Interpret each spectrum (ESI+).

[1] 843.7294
184.073		999 (C5H15NO4P+)
661.612		195
703.656		110
149.058		74 (C9H9O2+)
659.599		74
662.612		61
189.109		59
843.724		48 (precursor)
185.077		47
501.078		46
135.121		45
352.290		43
186.079		41
125.001		40
157.936		39
665.634		38
642.323		36
189.081		35
What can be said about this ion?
Lipid: SM 44:1;O2 (C49H99N2O6P, [M+H]+). Eluted at 654 s.

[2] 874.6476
689.646		999 (C45H85O4+)
184.071		426
690.648		275
265.253		255 (C18H33O+)
687.624		185
352.280		139
689.705		133
688.638		128
150.136		89
691.647		86
111.120		82
410.066		79
163.147		77 (C12H19+)
185.077		77
186.084		74
689.765		70
107.082		67
431.826		66
Identity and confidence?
Level 3: PS 42:1 | C48H92NO10P | [M+H]+. Sum composition; the individual chains are not resolved. Eluted at 649 s.

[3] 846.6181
184.072		999
661.609		634 (C43H81O4+)
662.615		265
339.293		142
185.074		111
663.631		102 (C43H83O4+)
265.251		73 (C18H33O+)
139.112		57 (C9H15O+)
697.758		57
138.055		54 (C7H8NO2+)
149.863		54
659.590		54
704.664		54
323.331		52 (C22H43O+)
582.868		52
654.023		52
125.003		49
295.082		49 (C14H15O7+)
Annotation?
PS 40:1, C46H88NO10P, [M+H]+; phosphatidylserine by its class-specific fragments. Eluted at 659 s.

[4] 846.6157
184.073		999
661.612		548 (C43H81O4+)
663.631		198 (C43H83O4+)
659.600		181 (C43H79O4+)
662.612		177
168.061		102
352.291		100
386.738		100
664.768		99
332.220		98 (C20H30NO3+)
338.247		98
323.285		96
295.058		93
172.102		92
290.087		92
334.917		92
660.598		92 (C39H83NO4P+)
195.073		90
Annotation?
Level 3: PS 40:1 | C46H88NO10P | [M+H]+. Eluted at 597 s.

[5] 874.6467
689.645		999 (C45H85O4+)
690.641		793
184.071		361
352.281		285 (C21H38NO3+)
687.624		246 (C45H83O4+)
265.252		219 (C18H33O+)
688.631		190 (C41H87NO4P+)
339.288		170 (C21H39O3+)
124.998		166
425.398		165 (C27H53O3+)
691.644		153
140.155		134
123.118		129
387.802		114
459.327		110
147.051		107
121.101		105 (C9H13+)
93.069		102 (C7H9+)
Which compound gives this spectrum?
PS 42:1, C48H92NO10P, [M+H]+; phosphatidylserine by its class-specific fragments. Sum composition; the individual chains are not resolved. Eluted at 617 s.

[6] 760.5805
184.072		999 (C5H15NO4P+)
758.557		190
247.000		147 (C8H8O7P+)
284.823		143
577.512		133
139.058		114 (C4H11O5+)
185.009		112
451.876		111
482.812		104
313.276		102
124.997		100
588.935		100
600.872		97
435.244		92
292.853		90
469.079		90
484.194		90
621.600		88
What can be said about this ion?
[M+H]+ of PC 34:1, C42H82NO8P (rule-based lipid annotation). Eluted at 662 s.

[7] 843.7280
184.073		999 (C5H15NO4P+)
661.610		167
662.610		123
185.072		77
205.190		73 (C10H25N2O2+)
339.279		64
660.613		61
659.588		53
843.723		53 (precursor)
330.227		53
508.751		52
704.657		52
465.212		50
664.696		47 (C44H90NO2+)
215.047		44
461.801		44
837.558		43
265.244		42
What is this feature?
[M+H]+ of SM 44:1;O2, C49H99N2O6P (rule-based lipid annotation). Eluted at 622 s.

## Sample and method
Instrument: maXis
Sample: run type: blank; method: organic extract, maXis
Project: Human dataset
Accession: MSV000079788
